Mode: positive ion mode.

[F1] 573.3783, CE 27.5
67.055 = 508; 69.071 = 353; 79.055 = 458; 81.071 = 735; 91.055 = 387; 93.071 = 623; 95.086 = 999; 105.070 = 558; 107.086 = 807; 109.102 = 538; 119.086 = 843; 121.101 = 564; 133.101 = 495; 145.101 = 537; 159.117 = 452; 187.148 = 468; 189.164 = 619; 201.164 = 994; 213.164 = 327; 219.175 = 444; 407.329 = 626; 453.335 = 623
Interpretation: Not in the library, but it fragments like carbenoxolone (CC1(C(=O)O)CCC2(C)CCC3(C)C(=CC(=O)C4C5(C)CCC(OC(=O)CCC(=O)O)C(C)(C)C5CCC43C)C2C1) offset by +2.0157 = +H2. Likely C34H52O7, observed as [M+H]+. Likely change: two more hydrogens (a reduced form). Treat the relationship as a lead only.
Fragment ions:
67.055 = C5H7+
69.071 = C5H9+
79.055 = C6H7+
81.071 = C6H9+
91.055 = C7H7+
93.071 = C7H9+
95.086 = C7H11+
105.070 = C8H9+
107.086 = C8H11+
109.102 = C8H13+
119.086 = C9H11+
121.101 = C9H13+
133.101 = C10H13+
145.101 = C11H13+
159.117 = C12H15+
187.148 = C14H19+
189.164 = C14H21+
201.164 = C15H21+
219.175 = C15H23O+

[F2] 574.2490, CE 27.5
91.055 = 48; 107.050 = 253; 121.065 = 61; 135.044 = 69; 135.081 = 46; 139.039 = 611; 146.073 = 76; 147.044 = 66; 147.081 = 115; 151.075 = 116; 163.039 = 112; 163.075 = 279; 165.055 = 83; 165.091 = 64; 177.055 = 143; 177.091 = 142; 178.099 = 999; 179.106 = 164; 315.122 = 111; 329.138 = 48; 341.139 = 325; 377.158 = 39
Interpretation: Likely formula C26H36O13 ([M+NH4]+, ion C26H40NO13+).
Fragment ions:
91.055 = C7H7+
107.050 = C7H7O+
121.065 = C8H9O+
135.044 = C8H7O2+
135.081 = C9H11O+
139.039 = C7H7O3+
147.044 = C9H7O2+
147.081 = C10H11O+
151.075 = C9H11O2+
163.039 = C9H7O3+
163.075 = C10H11O2+
165.055 = C9H9O3+
165.091 = C10H13O2+
177.055 = C10H9O3+
177.091 = C11H13O2+
178.099 = C11H14O2+•
179.106 = C11H15O2+
315.122 = C18H19O5+

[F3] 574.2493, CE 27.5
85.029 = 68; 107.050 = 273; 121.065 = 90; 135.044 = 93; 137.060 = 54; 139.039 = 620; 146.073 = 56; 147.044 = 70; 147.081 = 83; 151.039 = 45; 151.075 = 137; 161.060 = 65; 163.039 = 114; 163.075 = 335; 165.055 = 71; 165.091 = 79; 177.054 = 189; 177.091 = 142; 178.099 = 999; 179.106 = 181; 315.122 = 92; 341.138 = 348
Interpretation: Likely formula C26H36O13 ([M+NH4]+, ion C26H40NO13+).
Fragment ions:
85.029 = C4H5O2+
107.050 = C7H7O+
121.065 = C8H9O+
135.044 = C8H7O2+
137.060 = C8H9O2+
139.039 = C7H7O3+
147.044 = C9H7O2+
147.081 = C10H11O+
151.039 = C8H7O3+
151.075 = C9H11O2+
161.060 = C10H9O2+
163.039 = C9H7O3+
163.075 = C10H11O2+
165.055 = C9H9O3+
165.091 = C10H13O2+
177.054 = C10H9O3+
177.091 = C11H13O2+
178.099 = C11H14O2+•
179.106 = C11H15O2+
315.122 = C18H19O5+

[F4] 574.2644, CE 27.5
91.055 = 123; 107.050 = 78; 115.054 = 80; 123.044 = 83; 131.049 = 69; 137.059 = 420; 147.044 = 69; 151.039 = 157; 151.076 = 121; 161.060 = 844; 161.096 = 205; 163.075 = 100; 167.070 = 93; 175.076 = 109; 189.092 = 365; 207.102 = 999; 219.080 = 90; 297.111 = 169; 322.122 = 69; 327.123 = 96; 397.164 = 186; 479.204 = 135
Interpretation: Likely formula C30H36O10 ([M+NH4]+, ion C30H40NO10+).
Possible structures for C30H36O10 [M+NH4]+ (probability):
0.38 COc1cc(C(O)C(CO)Oc2ccc(C3Oc4c(OC)cc(CCCO)cc4C3CO)cc2OC)ccc1O
0.62 other
Fragment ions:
91.055 = C7H7+
107.050 = C7H7O+
115.054 = C9H7+
123.044 = C7H7O2+
131.049 = C9H7O+
137.059 = C8H9O2+
147.044 = C9H7O2+
151.039 = C8H7O3+
151.076 = C9H11O2+
161.060 = C10H9O2+
161.096 = C11H13O+
163.075 = C10H11O2+
167.070 = C9H11O3+
175.076 = C11H11O2+
189.092 = C12H13O2+
207.102 = C12H15O3+
219.080 = C16H11O+
327.123 = C19H19O5+
397.164 = C23H25O6+

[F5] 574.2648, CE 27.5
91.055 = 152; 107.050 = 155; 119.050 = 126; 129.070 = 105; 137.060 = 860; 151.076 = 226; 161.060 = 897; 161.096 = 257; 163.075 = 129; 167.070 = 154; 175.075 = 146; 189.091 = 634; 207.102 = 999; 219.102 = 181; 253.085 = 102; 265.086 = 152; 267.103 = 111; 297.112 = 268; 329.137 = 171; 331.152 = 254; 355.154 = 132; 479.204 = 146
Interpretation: Likely formula C30H36O10 ([M+NH4]+, ion C30H40NO10+).
Possible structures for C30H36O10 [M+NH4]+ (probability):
0.38 COc1cc(C(O)C(CO)Oc2ccc(C3Oc4c(OC)cc(CCCO)cc4C3CO)cc2OC)ccc1O
0.62 other
Fragment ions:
91.055 = C7H7+
107.050 = C7H7O+
119.050 = C8H7O+
129.070 = C10H9+
137.060 = C8H9O2+
151.076 = C9H11O2+
161.060 = C10H9O2+
161.096 = C11H13O+
163.075 = C10H11O2+
167.070 = C9H11O3+
175.075 = C11H11O2+
189.091 = C12H13O2+
207.102 = C12H15O3+
219.102 = C13H15O3+
265.086 = C17H13O3+
267.103 = C17H15O3+
297.112 = C18H17O4+
355.154 = C21H23O5+

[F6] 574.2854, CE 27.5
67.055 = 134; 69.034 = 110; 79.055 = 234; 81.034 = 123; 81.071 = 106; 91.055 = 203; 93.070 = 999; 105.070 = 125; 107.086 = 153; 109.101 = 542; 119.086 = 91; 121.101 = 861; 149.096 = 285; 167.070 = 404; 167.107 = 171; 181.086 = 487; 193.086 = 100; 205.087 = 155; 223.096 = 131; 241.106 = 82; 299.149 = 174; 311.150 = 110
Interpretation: Likely formula C27H40O12 ([M+NH4]+, ion C27H44NO12+).
Fragment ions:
67.055 = C5H7+
69.034 = C4H5O+
79.055 = C6H7+
81.034 = C5H5O+
81.071 = C6H9+
91.055 = C7H7+
93.070 = C7H9+
105.070 = C8H9+
107.086 = C8H11+
109.101 = C8H13+
119.086 = C9H11+
121.101 = C9H13+
149.096 = C10H13O+
167.070 = C9H11O3+
167.107 = C10H15O2+
181.086 = C10H13O3+
193.086 = C11H13O3+
205.087 = C12H13O3+
223.096 = C12H15O4+
299.149 = C15H23O6+
311.150 = C16H23O6+

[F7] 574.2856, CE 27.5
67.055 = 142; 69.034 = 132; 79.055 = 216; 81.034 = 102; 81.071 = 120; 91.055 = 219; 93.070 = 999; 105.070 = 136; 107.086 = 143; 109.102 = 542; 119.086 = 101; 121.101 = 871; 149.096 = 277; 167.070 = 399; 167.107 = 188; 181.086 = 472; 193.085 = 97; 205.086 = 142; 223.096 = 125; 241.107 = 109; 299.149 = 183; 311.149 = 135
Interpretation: Likely formula C27H40O12 ([M+NH4]+, ion C27H44NO12+).
Fragment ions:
67.055 = C5H7+
69.034 = C4H5O+
79.055 = C6H7+
81.034 = C5H5O+
81.071 = C6H9+
91.055 = C7H7+
93.070 = C7H9+
105.070 = C8H9+
107.086 = C8H11+
109.102 = C8H13+
119.086 = C9H11+
121.101 = C9H13+
149.096 = C10H13O+
167.070 = C9H11O3+
167.107 = C10H15O2+
181.086 = C10H13O3+
193.085 = C11H13O3+
205.086 = C12H13O3+
223.096 = C12H15O4+
241.107 = C12H17O5+
299.149 = C15H23O6+
311.149 = C16H23O6+

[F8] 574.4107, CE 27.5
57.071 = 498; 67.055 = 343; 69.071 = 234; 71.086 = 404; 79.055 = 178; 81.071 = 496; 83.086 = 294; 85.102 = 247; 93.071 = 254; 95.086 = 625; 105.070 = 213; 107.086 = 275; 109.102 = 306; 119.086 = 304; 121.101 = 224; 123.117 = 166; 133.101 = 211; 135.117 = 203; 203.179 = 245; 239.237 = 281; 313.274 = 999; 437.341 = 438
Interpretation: Likely formula C34H52O6 ([M+NH4]+, ion C34H56NO6+). Likely class: Prenol lipids.
Fragment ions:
57.071 = C4H9+
67.055 = C5H7+
69.071 = C5H9+
71.086 = C5H11+
79.055 = C6H7+
81.071 = C6H9+
83.086 = C6H11+
85.102 = C6H13+
93.071 = C7H9+
95.086 = C7H11+
105.070 = C8H9+
107.086 = C8H11+
109.102 = C8H13+
119.086 = C9H11+
121.101 = C9H13+
123.117 = C9H15+
133.101 = C10H13+
135.117 = C10H15+
203.179 = C15H23+
239.237 = C16H31O+
313.274 = C19H37O3+
437.341 = C30H45O2+

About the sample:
Study organism: Callistemon rigidus
Acquired on: Q Exactive
Title: Reference metabolome of Callistemon rigidus, several tissues, redundant spectra removed
